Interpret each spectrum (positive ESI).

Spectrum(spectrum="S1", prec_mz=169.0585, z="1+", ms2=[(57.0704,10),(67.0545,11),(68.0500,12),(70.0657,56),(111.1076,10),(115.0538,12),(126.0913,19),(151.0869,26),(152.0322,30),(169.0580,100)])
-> Likely formula C5H10N2O3 ([M+Na]+, ion C5H10N2NaO3+). Class: Carboxylic acids and derivatives. (p = 0.94). Eluted at 77 s. Energy setting: 57.
Chance of each structure for C5H10N2O3 [M+Na]+: Glutamine, NC(=O)CCC(N)C(=O)O (0.36); 4-Ureido-butyric acid, NC(=O)NCCCC(=O)O (0.06); not listed (0.58)
Assigned peaks: m/z 57.0704 C4H9+; m/z 67.0545 C5H7+; m/z 68.0500 C4H6N+; m/z 70.0657 C4H8N+; m/z 152.0322 C5H7NNaO3+; m/z 169.0580 precursor

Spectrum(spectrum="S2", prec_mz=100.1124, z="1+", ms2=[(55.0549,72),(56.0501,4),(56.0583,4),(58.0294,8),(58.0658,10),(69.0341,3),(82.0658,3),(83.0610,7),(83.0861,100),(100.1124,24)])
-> Likely formula C6H13N ([M+H]+, ion C6H14N+). Class: Organonitrogen compounds. (p = 0.84). Eluted at 105 s. Energy setting: 57.
Chance of each structure for C6H13N [M+H]+: Cyclohexylamine, NC1CCCCC1 (0.12); 2,2,3,3-tetramethylaziridine, CC1(C)NC1(C)C (0.04); not listed (0.84)
Assigned peaks: m/z 55.0549 C4H7+; m/z 58.0658 C3H8N+; m/z 83.0861 C6H11+; m/z 100.1124 precursor

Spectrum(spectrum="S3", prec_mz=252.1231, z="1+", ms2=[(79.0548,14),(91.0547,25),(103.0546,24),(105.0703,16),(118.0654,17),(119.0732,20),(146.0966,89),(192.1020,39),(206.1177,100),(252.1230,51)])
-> Likely formula C13H17NO4 ([M+H]+, ion C13H18NO4+). Class: Carboxylic acids and derivatives. (p = 0.96). Eluted at 36 s. Energy setting: 57.
Chance of each structure for C13H17NO4 [M+H]+: COC(=O)C(C)NC(Cc1ccccc1)C(=O)O (in silico) (0.10); 1-methyl hydrogen 3-phenyl-2(s),2'(s)-iminodipropionate, COC(=O)C(Cc1ccccc1)NC(C)C(=O)O (0.08); CC(CC(=O)O)NC(Cc1ccccc1)C(=O)O (in silico) (0.04); not listed (0.78)
Assigned peaks: m/z 79.0548 C6H7+; m/z 91.0547 C7H7+; m/z 103.0546 C8H7+; m/z 105.0703 C8H9+; m/z 118.0654 C8H8N+; m/z 119.0732 C8H9N+•; m/z 146.0966 C10H12N+; m/z 192.1020 C11H14NO2+; m/z 206.1177 C12H16NO2+; m/z 252.1230 precursor

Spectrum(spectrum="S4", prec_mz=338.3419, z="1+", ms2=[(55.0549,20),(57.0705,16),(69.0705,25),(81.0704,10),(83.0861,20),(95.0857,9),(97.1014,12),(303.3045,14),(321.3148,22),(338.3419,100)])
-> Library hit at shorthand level: FA 22:1 amide | C22H43NO | [M+H]+. Double-bond position and branching are not determined. Class: fatty acid amide. Eluted at 23 s. Energy setting: 57.
Assigned peaks: m/z 55.0549 C4H7+; m/z 57.0705 C4H9+; m/z 69.0705 C5H9+; m/z 81.0704 C6H9+; m/z 83.0861 C6H11+; m/z 95.0857 C7H11+; m/z 97.1014 C7H13+; m/z 303.3045 C22H39+; m/z 338.3419 precursor

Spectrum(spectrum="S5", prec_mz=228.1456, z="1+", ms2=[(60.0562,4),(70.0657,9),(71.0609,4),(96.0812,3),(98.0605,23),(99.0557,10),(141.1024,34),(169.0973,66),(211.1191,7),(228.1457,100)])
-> Ion formula C9H18N5O2+; adduct and structure open. Class: Carboxylic acids and derivatives. (p = 1.00). Eluted at 144 s. Energy setting: 57.
Assigned peaks: m/z 70.0657 C4H8N+; m/z 71.0609 C3H7N2+; m/z 96.0812 C6H10N+; m/z 98.0605 C5H8NO+; m/z 99.0557 C4H7N2O+; m/z 141.1024 C7H13N2O+; m/z 169.0973 C8H13N2O2+; m/z 211.1191 C9H15N4O2+; m/z 228.1457 precursor

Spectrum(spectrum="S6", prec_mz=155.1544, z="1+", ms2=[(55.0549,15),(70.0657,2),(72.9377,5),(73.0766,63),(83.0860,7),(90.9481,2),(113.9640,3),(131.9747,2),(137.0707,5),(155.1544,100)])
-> Ion formula C9H19N2+; adduct and structure open. Class: Organonitrogen compounds. (p = 0.99). Eluted at 52 s. Energy setting: 57.
Assigned peaks: m/z 55.0549 C4H7+; m/z 73.0766 C3H9N2+; m/z 83.0860 C6H11+; m/z 155.1544 precursor

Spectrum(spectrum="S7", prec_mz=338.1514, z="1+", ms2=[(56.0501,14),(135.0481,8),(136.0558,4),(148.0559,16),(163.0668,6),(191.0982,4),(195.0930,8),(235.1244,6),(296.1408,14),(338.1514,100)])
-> Ion formula C16H21FN3O4+; adduct and structure open. Class: Oxazinanes. (p = 1.00). Eluted at 25 s. Energy setting: 57.
Assigned peaks: m/z 56.0501 C3H6N+; m/z 135.0481 C8H6FN+•; m/z 136.0558 C8H7FN+; m/z 148.0559 C9H7FN+; m/z 163.0668 C9H8FN2+; m/z 191.0982 C11H12FN2+; m/z 235.1244 C13H16FN2O+; m/z 296.1408 C14H19FN3O3+; m/z 338.1514 precursor

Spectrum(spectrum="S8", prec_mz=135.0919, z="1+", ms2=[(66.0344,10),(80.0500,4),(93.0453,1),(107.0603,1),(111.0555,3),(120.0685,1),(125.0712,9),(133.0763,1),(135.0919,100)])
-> Ion formula C8H11N2+; adduct and structure open. Possibly formed in the source. (p = 0.98). Eluted at 83 s. Energy setting: 57.
Assigned peaks: m/z 66.0344 C4H4N+; m/z 80.0500 C5H6N+; m/z 93.0453 C5H5N2+; m/z 107.0603 C6H7N2+; m/z 120.0685 C7H8N2+•; m/z 135.0919 precursor

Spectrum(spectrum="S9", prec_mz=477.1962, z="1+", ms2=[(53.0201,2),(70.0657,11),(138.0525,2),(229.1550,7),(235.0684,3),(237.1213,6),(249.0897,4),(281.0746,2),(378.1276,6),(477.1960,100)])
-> Likely formula C20H30N4O8 ([M+Na]+, ion C20H30N4NaO8+). (p = 0.91). Eluted at 154 s. Energy setting: 57.
Chance of each structure for C20H30N4O8 [M+Na]+: CC(C)C(NC(=O)C1CCCN1C(=O)C(CCC(=O)O)NC(=O)C1CCC(=O)N1)C(=O)O (in silico) (0.12); not listed (0.88)
Assigned peaks: m/z 70.0657 C4H8N+; m/z 138.0525 C5H9NNaO2+; m/z 229.1550 C11H21N2O3+; m/z 235.0684 C6H11N4O6+; m/z 237.1213 C10H18N2NaO3+; m/z 249.0897 C15H14NaO2+; m/z 281.0746 C10H14N2NaO6+; m/z 378.1276 C15H21N3NaO7+; m/z 477.1960 precursor

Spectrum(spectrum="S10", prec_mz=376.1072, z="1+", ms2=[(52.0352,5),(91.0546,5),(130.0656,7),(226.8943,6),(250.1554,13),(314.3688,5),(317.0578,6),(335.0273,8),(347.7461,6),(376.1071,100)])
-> Likely formula C16H20FN3O4 ([M+K]+, ion C16H20FKN3O4+). Class: Oxazinanes. This ion alone may not settle the call. (p = 0.93). Eluted at 28 s. Energy setting: 57.
Assigned peaks: m/z 91.0546 C7H7+; m/z 130.0656 C9H8N+; m/z 250.1554 C13H20N3O2+; m/z 317.0578 C13H13FKN3O3+•; m/z 376.1071 precursor

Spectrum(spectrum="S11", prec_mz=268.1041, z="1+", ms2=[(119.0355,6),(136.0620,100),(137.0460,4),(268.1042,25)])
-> Ion formula C10H14N5O4+; adduct and structure open. Class: Purine nucleosides. (p = 1.00). Eluted at 104 s. Energy setting: 57.
Assigned peaks: m/z 119.0355 C5H3N4+; m/z 136.0620 C5H6N5+; m/z 268.1042 precursor

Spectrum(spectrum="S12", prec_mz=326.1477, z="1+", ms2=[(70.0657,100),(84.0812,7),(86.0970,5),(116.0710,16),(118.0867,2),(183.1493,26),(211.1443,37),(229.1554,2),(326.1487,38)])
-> Likely formula C13H25N3O4 ([M+K]+, ion C13H25KN3O4+). Class: Polypeptides. This ion alone may not settle the call. (p = 0.91). Eluted at 145 s. Energy setting: 57.
Assigned peaks: m/z 70.0657 C4H8N+; m/z 84.0812 C5H10N+; m/z 86.0970 C5H12N+; m/z 116.0710 C5H10NO2+; m/z 183.1493 C10H19N2O+; m/z 211.1443 C11H19N2O2+; m/z 326.1487 precursor

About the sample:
Instrument: Thermo Q Exactive HF hybrid Orbitrap
Run type: medium control
Treatment: Linezolid
Medium: Brain Heart Infusion
Material: bacterial growth medium
Dose: 20 µM
Sample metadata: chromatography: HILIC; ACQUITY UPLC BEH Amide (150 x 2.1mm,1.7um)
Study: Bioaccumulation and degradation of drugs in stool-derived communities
